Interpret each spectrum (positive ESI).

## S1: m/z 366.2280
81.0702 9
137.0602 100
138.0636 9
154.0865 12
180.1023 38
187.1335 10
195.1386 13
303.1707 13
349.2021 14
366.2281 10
The ion is C20H32NO5+. Observed at 193 s.
Peak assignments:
81.0702 C6H9+
137.0602 C8H9O2+
154.0865 C8H12NO2+
180.1023 C10H14NO2+
187.1335 C10H19O3+
195.1386 C12H19O2+
349.2021 C20H29O5+
366.2281 C20H32NO5+ precursor

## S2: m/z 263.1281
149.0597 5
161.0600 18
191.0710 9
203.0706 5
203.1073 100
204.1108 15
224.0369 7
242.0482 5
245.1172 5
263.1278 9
The ion is C15H19O4+. Observed at 199 s.
Peak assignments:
149.0597 C9H9O2+
161.0600 C10H9O2+
191.0710 C11H11O3+
203.0706 C12H11O3+
203.1073 C13H15O2+
245.1172 C15H17O3+
263.1278 C15H19O4+ precursor

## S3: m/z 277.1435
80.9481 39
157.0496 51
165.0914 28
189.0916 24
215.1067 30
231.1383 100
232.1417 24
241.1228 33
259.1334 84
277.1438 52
Ion C16H21O4+, likely [M+H]+ of C16H20O4; structure open. Observed at 222 s.
Peak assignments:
157.0496 C7H9O4+
165.0914 C10H13O2+
189.0916 C12H13O2+
215.1067 C14H15O2+
231.1383 C15H19O2+
241.1228 C16H17O2+
259.1334 C16H19O3+
277.1438 C16H21O4+ precursor
Ranked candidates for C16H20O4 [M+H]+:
CC1=C(C)C(=O)C(CCC2(C)CCC(=O)O2)=C(C)C1=O, p=0.08
CC(=CCC1=C(C)C(=O)C(C)=C(C)C1=O)CCC(=O)O, p=0.08
other, p=0.84

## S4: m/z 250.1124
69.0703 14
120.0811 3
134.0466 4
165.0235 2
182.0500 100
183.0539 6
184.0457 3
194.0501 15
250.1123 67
The ion is C11H16N5S+. Observed at 223 s.
Peak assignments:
69.0703 C5H9+
182.0500 C6H8N5S+
194.0501 C7H8N5S+
250.1123 C11H16N5S+ precursor

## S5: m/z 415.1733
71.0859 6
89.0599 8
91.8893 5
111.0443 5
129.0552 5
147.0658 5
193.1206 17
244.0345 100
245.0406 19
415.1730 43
Ion C21H28NaO7+, likely [M+Na]+ of C21H28O7; structure open. Observed at 225 s.
Peak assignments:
71.0859 C5H11+
89.0599 C4H9O2+
111.0443 C6H7O2+
129.0552 C6H9O3+
147.0658 C6H11O4+
193.1206 C10H18NaO2+
244.0345 C11H9NaO5+•
415.1730 C21H28NaO7+ precursor
Ranked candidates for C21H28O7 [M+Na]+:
CC(=CCOc1c(CCC(=O)O)c(O)cc2occc12)CCC(O)C(C)(C)O, p=0.14
COc1cc2ccc(=O)oc2c(OC)c1OCC=C(C)CCC(O)C(C)(C)O (in silico), p=0.12
Altissimacoumarin C, COc1cc2ccc(=O)oc2c(OC)c1OCC(O)C(C)(O)CCC=C(C)C, p=0.05
other, p=0.69

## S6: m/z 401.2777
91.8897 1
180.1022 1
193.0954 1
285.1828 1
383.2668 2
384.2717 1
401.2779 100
The ion is C22H38N2NaO3+. Another ion of the same compound would help confirm this. Observed at 232 s.
Peak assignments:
180.1022 C10H14NO2+
193.0954 C8H14N2NaO2+
285.1828 C17H26NaO2+
383.2668 C22H36N2NaO2+
401.2779 C22H38N2NaO3+ precursor

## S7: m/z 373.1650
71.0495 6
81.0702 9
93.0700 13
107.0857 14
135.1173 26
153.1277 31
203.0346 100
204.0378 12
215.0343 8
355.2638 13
Ion C21H25O6+, likely [M+H]+ of C21H24O6; structure open. Observed at 252 s.
Peak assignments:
71.0495 C4H7O+
81.0702 C6H9+
93.0700 C7H9+
107.0857 C8H11+
135.1173 C10H15+
153.1277 C10H17O+
203.0346 C11H7O4+
215.0343 C12H7O4+
Ranked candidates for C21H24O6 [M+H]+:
6',7'-Dihydroxybergamottin, CC(=CCOc1c2ccoc2cc2oc(=O)ccc12)CCC(O)C(C)(C)O, p=0.47
CC(=CCOc1c2occc2cc2ccc(=O)oc12)CCC(O)C(C)(C)O, p=0.15
CC(=CCOc1cc(=O)oc2cc3occc3cc12)CCC(O)C(C)(C)O, p=0.06
other, p=0.32

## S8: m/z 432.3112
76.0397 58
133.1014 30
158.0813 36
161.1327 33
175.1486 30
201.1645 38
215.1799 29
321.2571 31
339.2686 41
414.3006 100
The ion is C26H42NO4+. Likely class: Steroids and steroid derivatives. Observed at 261 s.
Peak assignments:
76.0397 C2H6NO2+
133.1014 C10H13+
158.0813 C7H12NO3+
161.1327 C12H17+
175.1486 C13H19+
201.1645 C15H21+
215.1799 C16H23+
339.2686 C24H35O+
414.3006 C26H40NO3+

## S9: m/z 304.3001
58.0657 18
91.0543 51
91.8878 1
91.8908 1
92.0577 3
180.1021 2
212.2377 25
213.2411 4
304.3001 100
The ion is C21H38N+. Observed at 299 s.
Peak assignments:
58.0657 C3H8N+
91.0543 C7H7+
212.2377 C14H30N+
304.3001 C21H38N+ precursor

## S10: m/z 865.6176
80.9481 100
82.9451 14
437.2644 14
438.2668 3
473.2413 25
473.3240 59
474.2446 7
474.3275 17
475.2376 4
Unknown. Observed at 299 s.

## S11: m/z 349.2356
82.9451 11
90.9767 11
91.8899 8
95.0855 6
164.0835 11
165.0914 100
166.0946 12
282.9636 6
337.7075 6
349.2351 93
Ion C19H34NaO4+, likely [M+Na]+ of C19H34O4; structure open. Another ion of the same compound would help confirm this. Observed at 315 s.
Peak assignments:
95.0855 C7H11+
164.0835 C10H12O2+•
165.0914 C10H13O2+
349.2351 C19H34NaO4+ precursor

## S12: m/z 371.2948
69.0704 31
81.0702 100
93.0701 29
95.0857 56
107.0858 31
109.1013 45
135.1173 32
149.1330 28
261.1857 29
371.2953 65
The ion is C25H39O2+. Observed at 345 s.
Peak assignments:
69.0704 C5H9+
81.0702 C6H9+
93.0701 C7H9+
95.0857 C7H11+
107.0858 C8H11+
109.1013 C8H13+
135.1173 C10H15+
149.1330 C11H17+
261.1857 C17H25O2+
371.2953 C25H39O2+ precursor

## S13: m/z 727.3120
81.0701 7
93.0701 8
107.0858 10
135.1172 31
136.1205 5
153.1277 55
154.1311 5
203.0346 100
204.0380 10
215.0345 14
The ion is C42H47O11+. Observed at 364 s.
Peak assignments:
81.0701 C6H9+
93.0701 C7H9+
107.0858 C8H11+
135.1172 C10H15+
153.1277 C10H17O+
203.0346 C11H7O4+
215.0345 C12H7O4+

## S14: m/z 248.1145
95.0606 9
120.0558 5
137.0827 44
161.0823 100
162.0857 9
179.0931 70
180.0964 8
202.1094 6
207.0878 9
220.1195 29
Ion formula probably C11H14N5O2+. Observed at 478 s.
Peak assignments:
95.0606 C5H7N2+
120.0558 C6H6N3+
137.0827 C6H9N4+
161.0823 C8H9N4+
179.0931 C8H11N4O+
202.1094 C10H12N5+
207.0878 C9H11N4O2+
220.1195 C10H14N5O+

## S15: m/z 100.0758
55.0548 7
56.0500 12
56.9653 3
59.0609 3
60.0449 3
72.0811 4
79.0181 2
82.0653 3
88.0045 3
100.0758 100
The ion is C5H10NO+. Observed at 557 s.
Peak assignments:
55.0548 C4H7+
56.0500 C3H6N+
60.0449 C2H6NO+
72.0811 C4H10N+
82.0653 C5H8N+
100.0758 C5H10NO+ precursor

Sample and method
Sample origin: Homo sapiens
MS platform: Q Exactive
Preparation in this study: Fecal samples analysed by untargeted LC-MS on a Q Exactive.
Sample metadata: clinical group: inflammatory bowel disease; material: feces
Data set: IBD Stool Samples Metabolomics
